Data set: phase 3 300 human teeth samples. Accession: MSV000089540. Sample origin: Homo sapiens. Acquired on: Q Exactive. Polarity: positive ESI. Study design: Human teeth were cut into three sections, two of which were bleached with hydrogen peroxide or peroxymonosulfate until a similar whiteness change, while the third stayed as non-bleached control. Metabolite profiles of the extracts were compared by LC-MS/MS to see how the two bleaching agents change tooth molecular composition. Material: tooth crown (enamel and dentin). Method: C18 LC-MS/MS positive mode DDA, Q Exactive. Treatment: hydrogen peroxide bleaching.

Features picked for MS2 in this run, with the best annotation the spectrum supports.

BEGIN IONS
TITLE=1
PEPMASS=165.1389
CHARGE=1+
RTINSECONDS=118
70.0654 6 C4H8N+ (C6H9N lost)
106.0653 4
109.0758 2
120.0812 4
122.0967 9 C8H12N+ (C2H5N lost)
131.0861 2
137.1075 6 C8H13N2+ (C2H4 lost)
138.0917 3
148.0759 2
148.1124 100 C10H14N+ (NH3 lost)
149.1156 4
165.1389 65 precursor
END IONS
Ion formula C10H17N2+; adduct and structure open. (p = 1.00)

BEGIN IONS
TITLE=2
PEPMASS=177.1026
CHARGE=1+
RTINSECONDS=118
96.0443 4 C5H6NO+ (C5H7N lost)
120.0811 8 C8H10N+ (C2H3NO lost)
128.9507 3
132.0808 4 C9H10N+ (CH3NO lost)
134.0964 2 C9H12N+ (HNCO lost)
135.0555 3 C7H7N2O+ (C3H6 lost)
148.0759 4 C9H10NO+ (CH3N lost)
149.1077 5 C9H13N2+ (CO lost)
150.0914 2 C9H12NO+ (HCN lost)
159.0554 4
159.0919 4 C10H11N2+ (H2O lost)
160.0762 7 C10H10NO+ (NH3 lost)
160.1119 5
177.1024 100 precursor
END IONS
Ion formula C10H13N2O+; adduct and structure open. (p = 0.98)

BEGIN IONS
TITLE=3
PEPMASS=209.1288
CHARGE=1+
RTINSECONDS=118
70.0656 50 C4H8N+ (C7H9NO2 lost)
98.0601 15 C5H8NO+ (C6H9NO lost)
105.0338 31 C7H5O+ (C4H12N2O lost)
149.0601 61 C9H9O2+ (C2H8N2 lost)
153.1025 18 C8H13N2O+ (C3H4O lost)
163.1230 22 C10H15N2+ (CH2O2 lost)
164.1071 16 C10H14NO+ (CH3NO lost)
165.1025 68 C9H13N2O+ (C2H4O lost)
177.1025 24 C10H13N2O+ (CH4O lost)
191.1175 26 C11H15N2O+ (H2O lost)
192.1019 19 C11H14NO2+ (NH3 lost)
193.0976 100 C10H13N2O2+ (CH4 lost)
193.1332 39
209.1282 64 precursor
END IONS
Ion formula C11H17N2O2+; adduct and structure open. (p = 0.97)

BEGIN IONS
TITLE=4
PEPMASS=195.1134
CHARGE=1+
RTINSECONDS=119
70.0655 23 C4H8N+ (C6H7NO2 lost)
81.0337 100 C5H5O+ (C5H10N2O lost)
98.0600 15 C5H8NO+ (C5H7NO lost)
115.0870 14 C5H11N2O+ (C5H4O lost)
122.0603 43 C7H8NO+ (C3H7NO lost)
136.0762 16 C8H10NO+ (C2H5NO lost)
149.1076 41 C9H13N2+ (CH2O2 lost)
150.0920 25 C9H12NO+ (CH3NO lost)
153.1028 16 C8H13N2O+ (C2H2O lost)
164.1188 14
167.1182 14 C9H15N2O+ (CO lost)
177.1026 70 C10H13N2O+ (H2O lost)
178.0865 17 C10H12NO2+ (NH3 lost)
195.1134 75 precursor
END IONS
Ion formula C10H15N2O2+; adduct and structure open. (p = 0.97)

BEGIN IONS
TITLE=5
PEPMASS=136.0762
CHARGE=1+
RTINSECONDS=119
67.0546 4 C5H7+ (C3H3NO lost)
68.0498 7 C4H6N+ (C4H4O lost)
80.0497 8 C5H6N+ (C3H4O lost)
81.0702 5 C6H9+ (C2HNO lost)
91.0543 38 C7H7+ (CH3NO lost)
93.0701 9 C7H9+ (HNCO lost)
95.0605 6
108.0447 5 C6H6NO+ (C2H4 lost)
108.0810 24 C7H10N+ (CO lost)
109.0760 7
118.0652 7 C8H8N+ (H2O lost)
119.0495 18 C8H7O+ (NH3 lost)
120.0449 16 C7H6NO+ (CH4 lost)
136.0761 100 precursor
END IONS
Ion formula C8H10NO+; adduct and structure open. (p = 1.00)

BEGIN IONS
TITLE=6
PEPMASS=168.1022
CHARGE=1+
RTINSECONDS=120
69.0337 12 C4H5O+ (C5H9NO lost)
72.0811 9 C4H10N+ (C5H4O2 lost)
84.0809 7 C5H10N+ (C4H4O2 lost)
84.9600 18
109.0650 34 C7H9O+ (C2H5NO lost)
111.0445 8 C6H7O2+ (C3H7N lost)
122.0603 9 C7H8NO+ (C2H6O lost)
123.0807 17 C8H11O+ (CH3NO lost)
136.0765 10 C8H10NO+ (CH4O lost)
140.1071 28 C8H14NO+ (CO lost)
150.0552 8
150.0919 24 C9H12NO+ (H2O lost)
152.0710 11 C8H10NO2+ (CH4 lost)
168.1022 100 precursor
END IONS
Ion formula C9H14NO2+; adduct and structure open. (p = 1.00)

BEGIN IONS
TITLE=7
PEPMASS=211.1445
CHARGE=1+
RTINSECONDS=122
70.0655 25 C4H8N+ (C7H11NO2 lost)
86.0966 10 C5H12N+ (C6H7NO2 lost)
96.0445 25 C5H6NO+ (C6H13NO lost)
99.0918 27 C5H11N2+ (C6H8O2 lost)
105.0337 22 C7H5O+ (C4H14N2O lost)
108.0446 8 C6H6NO+ (C5H13NO lost)
112.0758 17 C6H10NO+ (C5H9NO lost)
138.0920 12 C8H12NO+ (C3H7NO lost)
149.0601 47
165.1025 9 C9H13N2O+ (C2H6O lost)
167.1178 7 C9H15N2O+ (C2H4O lost)
193.0974 10
193.1341 49 C11H17N2O+ (H2O lost)
211.1444 100 precursor
END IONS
Ion C11H19N2O2+, likely [M+H]+ of C11H18N2O2; structure open. (p = 0.84).
Chance of each structure for C11H18N2O2 [M+H]+: Cyclo(proline-leucine), CC(C)CC1NC(=O)C2CCCN2C1=O, p=16%; 1-[2-(pyrrolidine-1-carbonyl)pyrrolidin-1-yl]ethanone, CC(=O)N1CCCC1C(=O)N1CCCC1, p=3%; not listed, p=81%

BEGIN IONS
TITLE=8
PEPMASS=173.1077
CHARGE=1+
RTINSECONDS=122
72.0809 1
91.0543 4 C7H7+ (C4H6N2 lost)
95.0605 23 C5H7N2+ (C6H6 lost)
96.0638 2
97.0650 1
128.1075 1
132.0809 1
156.1024 2
173.1077 100 precursor
END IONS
Ion formula C11H13N2+; adduct and structure open. (p = 0.99)

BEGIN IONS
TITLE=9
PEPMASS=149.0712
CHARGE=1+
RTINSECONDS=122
96.0808 1
105.0336 7 C7H5O+ (CH4N2 lost)
106.0654 1 C7H8N+ (HNCO lost)
107.0606 1 C6H7N2+ (C2H2O lost)
108.0808 2
115.0806 1
121.0763 1 C7H9N2+ (CO lost)
122.0604 5 C7H8NO+ (HCN lost)
131.0855 1
132.0446 1 C8H6NO+ (NH3 lost)
132.0811 1
134.0478 3 C7H6N2O+•
140.0708 2
149.0712 100 precursor
END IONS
Ion formula C8H9N2O+; adduct and structure open. (p = 1.00)

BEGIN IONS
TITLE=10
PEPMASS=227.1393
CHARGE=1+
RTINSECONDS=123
68.0498 34 C4H6N+ (C7H13NO3 lost)
70.0655 28 C4H8N+ (C7H11NO3 lost)
86.0602 64 C4H8NO+ (C7H11NO2 lost)
86.0966 100 C5H12N+ (C6H7NO3 lost)
87.0635 5
87.0999 9
124.1123 4 C8H14N+ (C3H5NO3 lost)
153.1390 37 C9H17N2+ (C2H2O3 lost)
154.1429 7
181.1340 45 C10H17N2O+ (CH2O2 lost)
182.1373 11
199.1444 8 C10H19N2O2+ (CO lost)
209.1295 8 C11H17N2O2+ (H2O lost)
227.1394 52 precursor
END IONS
Ion C11H19N2O3+, likely [M+H]+ of C11H18N2O3; structure open. (p = 0.94).
Chance of each structure for C11H18N2O3 [M+H]+: CC(C)CC1NC(=O)C2C(O)CCN2C1=O, p=27%; cyclo(L-Leu-L-4-Hyp), CC(C)CC1NC(=O)C2CC(O)CN2C1=O, p=12%; cyclo(2-Hydroxy-Pro-Leu), CC(C)CC1NC(=O)C2(O)CCCN2C1=O, p=9%; CCC(C)C1NC(=O)C2C(O)CCN2C1=O, p=6%; CC(C)CC1N=C(O)C2CCC(O)N2C1=O, p=6%; not listed, p=40%

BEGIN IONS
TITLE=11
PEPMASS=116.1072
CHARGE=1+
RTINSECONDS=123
55.0548 1 C4H7+ (C2H7NO lost)
57.0705 21 C4H9+ (C2H5NO lost)
60.0449 21 C2H6NO+ (C4H8 lost)
69.0701 2 C5H9+ (CH5NO lost)
70.0655 4 C4H8N+ (C2H6O lost)
71.0859 8 C5H11+ (CH3NO lost)
72.0812 2 C4H10N+ (C2H4O lost)
86.0602 2 C4H8NO+ (C2H6 lost)
97.0647 3
98.0682 1
98.0966 1 C6H12N+ (H2O lost)
99.0809 1 C6H11O+ (NH3 lost)
100.0759 1 C5H10NO+ (CH4 lost)
116.1072 100 precursor
END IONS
Ion formula C6H14NO+; adduct and structure open. (p = 1.00)

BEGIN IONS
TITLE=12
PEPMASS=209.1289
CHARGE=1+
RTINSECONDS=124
70.0655 87 C4H8N+ (C7H9NO2 lost)
100.0758 18 C5H10NO+ (C6H7NO lost)
112.0759 68 C6H10NO+ (C5H7NO lost)
138.0556 9 C7H8NO2+ (C4H9N lost)
140.0712 26 C7H10NO2+ (C4H7N lost)
149.1074 15 C9H13N2+ (C2H4O2 lost)
150.0912 17 C9H12NO+ (C2H5NO lost)
163.0867 17 C9H11N2O+ (C2H6O lost)
163.1229 12 C10H15N2+ (CH2O2 lost)
164.1074 8 C10H14NO+ (CH3NO lost)
191.0818 9
191.1181 58 C11H15N2O+ (H2O lost)
192.1019 11 C11H14NO2+ (NH3 lost)
209.1285 100 precursor
END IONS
Ion formula C11H17N2O2+; adduct and structure open. (p = 0.97)

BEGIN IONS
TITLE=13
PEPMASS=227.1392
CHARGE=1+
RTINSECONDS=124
68.0500 15 C4H6N+ (C7H13NO3 lost)
70.0656 37 C4H8N+ (C7H11NO3 lost)
86.0603 54 C4H8NO+ (C7H11NO2 lost)
86.0966 100 C5H12N+ (C6H7NO3 lost)
113.0599 10 C6H9O2+ (C5H10N2O lost)
121.1011 11 C9H13+ (C2H6N2O3 lost)
123.0807 11 C8H11O+ (C3H8N2O2 lost)
128.1074 9 C7H14NO+ (C4H5NO2 lost)
153.1389 37 C9H17N2+ (C2H2O3 lost)
169.0859 8 C9H13O3+ (C2H6N2 lost)
181.1335 54 C10H17N2O+ (CH2O2 lost)
199.1437 10 C10H19N2O2+ (CO lost)
209.1285 17 C11H17N2O2+ (H2O lost)
227.1400 56 precursor
END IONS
Ion C11H19N2O3+, likely [M+H]+ of C11H18N2O3; structure open. (p = 0.94).
Chance of each structure for C11H18N2O3 [M+H]+: CC(C)CC1NC(=O)C2C(O)CCN2C1=O, p=27%; cyclo(L-Leu-L-4-Hyp), CC(C)CC1NC(=O)C2CC(O)CN2C1=O, p=12%; cyclo(2-Hydroxy-Pro-Leu), CC(C)CC1NC(=O)C2(O)CCCN2C1=O, p=9%; CCC(C)C1NC(=O)C2C(O)CCN2C1=O, p=6%; CC(C)CC1N=C(O)C2CCC(O)N2C1=O, p=6%; not listed, p=40%

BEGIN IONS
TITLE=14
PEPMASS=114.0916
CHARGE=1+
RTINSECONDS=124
55.0184 4 C3H3O+ (C3H9N lost)
58.0656 5 C3H8N+ (C3H4O lost)
68.0502 2
69.0703 32 C5H9+ (CH3NO lost)
70.0655 5 C4H8N+ (C2H4O lost)
71.0825 3
71.0859 19 C5H11+ (HNCO lost)
72.0811 10 C4H10N+ (C2H2O lost)
72.9374 8
79.0545 7 C6H7+ (H2O + NH3 lost)
86.0603 4 C4H8NO+ (C2H4 lost)
96.0810 10 C6H10N+ (H2O lost)
97.0650 72 C6H9O+ (NH3 lost)
114.0916 100 precursor
END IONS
Ion formula C6H12NO+; adduct and structure open. (p = 1.00)

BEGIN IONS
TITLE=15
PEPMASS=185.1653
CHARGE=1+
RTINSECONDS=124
70.0655 100 C4H8N+ (C6H13NO lost)
84.9598 5
86.0966 15 C5H12N+ (C5H9NO lost)
100.0756 6 C5H10NO+ (C5H11N lost)
109.0648 8
138.0918 5
139.0860 5
140.1073 5 C8H14NO+ (C2H7N lost)
158.0599 10
166.0860 6
167.0902 5
168.1016 9
168.1386 70 C10H18NO+ (NH3 lost)
185.1650 50 precursor
END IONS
Ion formula C10H21N2O+; adduct and structure open. (p = 0.97)

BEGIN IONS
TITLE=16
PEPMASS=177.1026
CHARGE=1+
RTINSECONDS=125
105.0700 2
108.0442 2
108.0810 2
118.0653 2
120.0811 100 C8H10N+ (C2H3NO lost)
133.0760 2
136.0759 2
160.0761 5 C10H10NO+ (NH3 lost)
160.1122 2
161.0714 3
177.1024 43 precursor
END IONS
Ion formula C10H13N2O+; adduct and structure open. (p = 0.99)

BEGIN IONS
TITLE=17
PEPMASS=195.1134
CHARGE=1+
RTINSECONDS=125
70.0655 27 C4H8N+ (C6H7NO2 lost)
84.0811 21 C5H10N+ (C5H5NO2 lost)
110.0604 14 C6H8NO+ (C4H7NO lost)
111.0918 20 C6H11N2+ (C4H4O2 lost)
135.0809 12 C9H11O+ (CH4N2O lost)
136.0762 21 C8H10NO+ (C2H5NO lost)
138.0554 16 C7H8NO2+ (C3H7N lost)
149.0710 26 C8H9N2O+ (C2H6O lost)
150.0917 40 C9H12NO+ (CH3NO lost)
153.1019 25 C8H13N2O+ (C2H2O lost)
177.1017 16 C10H13N2O+ (H2O lost)
178.0865 82 C10H12NO2+ (NH3 lost)
178.1229 13
195.1134 100 precursor
END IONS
Ion formula C10H15N2O2+; adduct and structure open. (p = 0.98)

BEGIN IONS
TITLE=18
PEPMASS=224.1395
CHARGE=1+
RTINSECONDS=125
70.0655 43 C4H8N+ (C7H10N2O2 lost)
72.0812 15 C4H10N+ (C7H8N2O2 lost)
113.0710 18 C5H9N2O+ (C6H9NO lost)
114.0552 21 C5H8NO2+ (C6H10N2 lost)
126.0552 9 C6H8NO2+ (C5H10N2 lost)
127.0868 10 C6H11N2O+ (C5H7NO lost)
153.1026 45 C8H13N2O+ (C3H5NO lost)
164.1073 8 C10H14NO+ (CH4N2O lost)
165.1028 10 C9H13N2O+ (C2H5NO lost)
179.1186 30 C10H15N2O+ (CH3NO lost)
197.1288 9 C10H17N2O2+ (HCN lost)
207.1134 100 C11H15N2O2+ (NH3 lost)
207.1494 39
224.1398 89 precursor
END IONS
Ion formula C11H18N3O2+; adduct and structure open. (p = 0.97)

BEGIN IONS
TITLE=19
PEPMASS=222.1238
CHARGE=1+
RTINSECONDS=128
70.0655 100 C4H8N+ (C7H8N2O2 lost)
84.0810 38 C5H10N+ (C6H6N2O2 lost)
120.0811 9 C8H10N+ (C3H6N2O2 lost)
129.1025 29 C6H13N2O+ (C5H3NO lost)
138.0916 6 C8H12NO+ (C3H4N2O lost)
149.1078 9 C9H13N2+ (C2H3NO2 lost)
155.0819 9 C7H11N2O2+ (C4H5N lost)
162.0917 13 C10H12NO+ (CH4N2O lost)
177.1030 11 C10H13N2O+ (CH3NO lost)
179.1181 33 C10H15N2O+ (HNCO lost)
204.1380 14
205.0981 28 C11H13N2O2+ (NH3 lost)
205.1335 10
222.1243 19 precursor
END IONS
Ion formula C11H16N3O2+; adduct and structure open. (p = 0.98)

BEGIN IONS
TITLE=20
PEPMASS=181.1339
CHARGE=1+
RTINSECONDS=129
70.0655 100 C4H8N+ (C6H9NO lost)
86.0967 2
95.0856 2
113.1074 2
113.9640 16
114.0916 8 C6H12NO+ (C4H5N lost)
123.0805 5 C8H11O+ (C2H6N2 lost)
124.0759 2
136.0759 2
138.0916 5 C8H12NO+ (C2H5N lost)
141.9589 4
165.0905 2
166.0860 3
END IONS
Ion formula probably C10H17N2O+. (p = 0.75)

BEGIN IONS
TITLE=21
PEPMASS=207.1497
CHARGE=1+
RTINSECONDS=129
70.0656 8 C4H8N+ (C8H11NO lost)
110.0602 7 C6H8NO+ (C6H11N lost)
148.0757 4 C9H10NO+ (C3H9N lost)
162.0914 4 C10H12NO+ (C2H7N lost)
162.1287 4 C11H16N+ (CH3NO lost)
163.0865 3 C9H11N2O+ (C3H8 lost)
165.1026 4 C9H13N2O+ (C3H6 lost)
178.1221 4 C11H16NO+ (CH3N lost)
179.1176 4 C10H15N2O+ (C2H4 lost)
189.1022 4
189.1392 4 C12H17N2+ (H2O lost)
190.0871 4
190.1231 43 C12H16NO+ (NH3 lost)
207.1495 100 precursor
END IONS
Ion formula C12H19N2O+; adduct and structure open. (p = 0.99)

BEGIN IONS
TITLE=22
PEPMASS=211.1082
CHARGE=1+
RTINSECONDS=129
70.0655 8 C4H8N+ (C6H7NO3 lost)
84.0810 3 C5H10N+ (C5H5NO3 lost)
100.0393 3 C4H6NO2+ (C6H9NO lost)
105.0337 7 C7H5O+ (C3H10N2O2 lost)
108.0447 3 C6H6NO+ (C4H9NO2 lost)
112.0754 5 C6H10NO+ (C4H5NO2 lost)
149.0600 12 C9H9O2+ (CH6N2O lost)
152.1073 4 C9H14NO+ (CHNO2 lost)
165.1022 8 C9H13N2O+ (CH2O2 lost)
183.1136 3 C9H15N2O2+ (CO lost)
193.0979 5 C10H13N2O2+ (H2O lost)
193.1341 4
194.1182 3
211.1081 100 precursor
END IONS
Ion formula probably C10H15N2O3+. (p = 0.88)

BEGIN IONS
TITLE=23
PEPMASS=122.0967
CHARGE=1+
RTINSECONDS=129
60.0272 1
79.0546 2 C6H7+ (C2H5N lost)
80.9933 2
94.0655 2 C6H8N+ (C2H4 lost)
105.0700 3 C8H9+ (NH3 lost)
106.0646 2 C7H8N+ (CH4 lost)
107.0732 32 C7H9N+•
119.1388 2
122.0967 100 precursor
END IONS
Ion C8H12N+, likely [M+H]+ of C8H11N; structure open. (p = 1.00).
Chance of each structure for C8H11N [M+H]+: 2,4-Dimethylaniline, Cc1ccc(N)c(C)c1, p=30%; 2,5-Xylidine, Cc1ccc(C)c(N)c1, p=5%; 2,6-Xylidine, Cc1cccc(C)c1N, p=3%; not listed, p=62%

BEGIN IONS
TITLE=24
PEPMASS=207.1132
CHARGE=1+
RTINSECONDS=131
70.0655 6 C4H8N+ (C7H7NO2 lost)
120.0810 100 C8H10N+ (C3H5NO2 lost)
121.0844 5
123.0921 6 C7H11N2+ (C4H4O2 lost)
148.0762 6 C9H10NO+ (C2H5NO lost)
160.1119 4
162.0915 36 C10H12NO+ (CH3NO lost)
163.0865 4
165.1024 5 C9H13N2O+ (C2H2O lost)
179.1176 4
189.1022 7 C11H13N2O+ (H2O lost)
190.0856 5
190.1229 25
207.1134 30 precursor
END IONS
Ion formula C11H15N2O2+; adduct and structure open. (p = 1.00).
Chance of each structure for C11H14N2O2 [M+H]+: 2-acetamido-3-phenylpropanamide, CC(=O)NC(Cc1ccccc1)C(N)=O, p=11%; not listed, p=89%

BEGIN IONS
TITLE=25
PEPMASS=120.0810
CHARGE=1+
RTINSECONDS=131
91.0542 4 C7H7+ (CH3N lost)
93.0699 7 C7H9+ (HCN lost)
96.9845 2
97.0071 2
97.0337 2
103.0544 22 C8H7+ (NH3 lost)
106.0468 2
120.0810 100 precursor
END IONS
Ion formula C8H10N+; adduct and structure open. (p = 1.00)

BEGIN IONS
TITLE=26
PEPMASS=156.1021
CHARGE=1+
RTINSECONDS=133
86.0965 11 C5H12N+ (C3H2O2 lost)
91.0544 64 C7H7+ (CH7NO2 lost)
92.0576 12
95.0857 19 C7H11+ (CH3NO2 lost)
96.0809 44 C6H10N+ (C2H4O2 lost)
97.0649 25 C6H9O+ (C2H5NO lost)
99.0555 11
111.0807 14 C7H11O+ (CH3NO lost)
124.0760 61 C7H10NO+ (CH4O lost)
125.0600 14 C7H9O2+ (CH5N lost)
128.1071 10 C7H14NO+ (CO lost)
138.0919 9 C8H12NO+ (H2O lost)
139.0757 52 C8H11O2+ (NH3 lost)
156.1021 100 precursor
END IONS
Ion C8H14NO2+, likely [M+H]+ of C8H13NO2; structure open. (p = 0.81)

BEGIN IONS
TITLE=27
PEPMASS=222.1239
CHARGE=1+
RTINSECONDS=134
70.0655 16 C4H8N+ (C7H8N2O2 lost)
72.0811 100 C4H10N+ (C7H6N2O2 lost)
84.0810 13 C5H10N+ (C6H6N2O2 lost)
94.0288 16 C5H4NO+ (C6H12N2O lost)
129.1025 91 C6H13N2O+ (C5H3NO lost)
151.0511 13 C7H7N2O2+ (C4H9N lost)
163.0867 23 C9H11N2O+ (C2H5NO lost)
165.1025 21 C9H13N2O+ (C2H3NO lost)
177.1028 10 C10H13N2O+ (CH3NO lost)
179.1179 7 C10H15N2O+ (HNCO lost)
191.0819 17 C10H11N2O2+ (CH5N lost)
204.1390 9
205.0981 19 C11H13N2O2+ (NH3 lost)
222.1274 12
END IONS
Ion formula C11H16N3O2+; adduct and structure open. (p = 0.96)

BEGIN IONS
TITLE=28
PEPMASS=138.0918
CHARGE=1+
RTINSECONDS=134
55.0183 34 C3H3O+ (C5H9N lost)
55.0547 48 C4H7+ (C4H5NO lost)
67.0547 27 C5H7+ (C3H5NO lost)
70.0655 98 C4H8N+ (C4H4O lost)
84.0809 25 C5H10N+ (C3H2O lost)
85.0399 94
86.0966 87
95.0855 57 C7H11+ (HNCO lost)
96.0808 100 C6H10N+ (C2H2O lost)
97.0396 52
98.0965 49
111.9686 59
112.0755 35 C6H10NO+ (C2H2 lost)
122.0605 36 C7H8NO+ (CH4 lost)
END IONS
Ion formula C8H12NO+; adduct and structure open. (p = 0.97)

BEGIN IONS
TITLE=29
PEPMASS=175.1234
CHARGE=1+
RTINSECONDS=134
86.0965 2 C5H12N+ (C6H3N lost)
91.8913 1
96.0553 2
97.0648 1
103.0546 1 C8H7+ (C3H8N2 lost)
128.1074 1
132.0813 3 C9H10N+ (C2H5N lost)
133.0755 1 C8H9N2+ (C3H6 lost)
134.0966 1 C9H12N+ (C2H3N lost)
146.0975 1 C10H12N+ (CH3N lost)
147.0912 1 C9H11N2+ (C2H4 lost)
148.0767 1
158.0968 1 C11H12N+ (NH3 lost)
175.1232 100 precursor
END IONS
Ion formula C11H15N2+; adduct and structure open. (p = 0.99).
Chance of each structure for C11H16N2O [M+H-H2O]+: tocainide, Cc1cccc(C)c1NC(=O)C(C)N, p=15%; not listed, p=85%

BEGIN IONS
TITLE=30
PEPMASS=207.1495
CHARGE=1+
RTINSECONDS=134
70.0655 17 C4H8N+ (C8H11NO lost)
108.0446 7 C6H6NO+ (C6H13N lost)
110.0603 5 C6H8NO+ (C6H11N lost)
120.0809 12 C8H10N+ (C4H9NO lost)
148.0761 12 C9H10NO+ (C3H9N lost)
162.0914 11 C10H12NO+ (C2H7N lost)
163.0865 10 C9H11N2O+ (C3H8 lost)
178.1230 15 C11H16NO+ (CH3N lost)
179.1180 20 C10H15N2O+ (C2H4 lost)
189.1021 8
189.1387 7 C12H17N2+ (H2O lost)
190.0860 6
190.1229 63 C12H16NO+ (NH3 lost)
207.1492 100 precursor
END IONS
Ion formula C12H19N2O+; adduct and structure open. (p = 0.91)

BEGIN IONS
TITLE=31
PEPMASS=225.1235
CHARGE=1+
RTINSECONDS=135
70.0655 10 C4H8N+ (C7H9NO3 lost)
84.0810 3 C5H10N+ (C6H7NO3 lost)
86.0965 3 C5H12N+ (C6H5NO3 lost)
110.0966 2 C7H12N+ (C4H5NO3 lost)
138.0915 2 C8H12NO+ (C3H5NO2 lost)
153.1026 24 C8H13N2O+ (C3H4O2 lost)
165.0904 2 C10H13O2+ (CH4N2O lost)
165.1025 3 C9H13N2O+ (C2H4O2 lost)
179.1183 13 C10H15N2O+ (CH2O2 lost)
180.1029 2 C10H14NO2+ (CH3NO lost)
193.0978 2 C10H13N2O2+ (CH4O lost)
207.1137 6 C11H15N2O2+ (H2O lost)
207.1485 5
225.1237 100 precursor
END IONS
Ion formula C11H17N2O3+; adduct and structure open. (p = 0.99)

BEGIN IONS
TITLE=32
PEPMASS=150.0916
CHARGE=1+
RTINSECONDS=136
58.0293 4 C2H4NO+ (C7H8 lost)
82.0654 3 C5H8N+ (C4H4O lost)
91.0543 63 C7H7+ (C2H5NO lost)
92.0576 7
95.0603 3
100.0244 3
106.0652 4 C7H8N+ (C2H4O lost)
109.0760 3
110.0087 6
110.0965 5
123.0808 2
123.0919 3
128.0195 7
150.0916 100 precursor
END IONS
Ion formula C9H12NO+; adduct and structure open. (p = 0.97)

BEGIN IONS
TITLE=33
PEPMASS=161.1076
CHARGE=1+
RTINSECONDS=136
84.9599 1
101.9501 1
120.0810 3 C8H10N+ (C2H3N lost)
125.0281 1
133.0758 2 C8H9N2+ (C2H4 lost)
134.0963 1 C9H12N+ (HCN lost)
144.0813 1 C10H10N+ (NH3 lost)
146.0838 3 C9H10N2+•
161.1075 100 precursor
END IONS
Ion formula C10H13N2+; adduct and structure open. (p = 0.98)
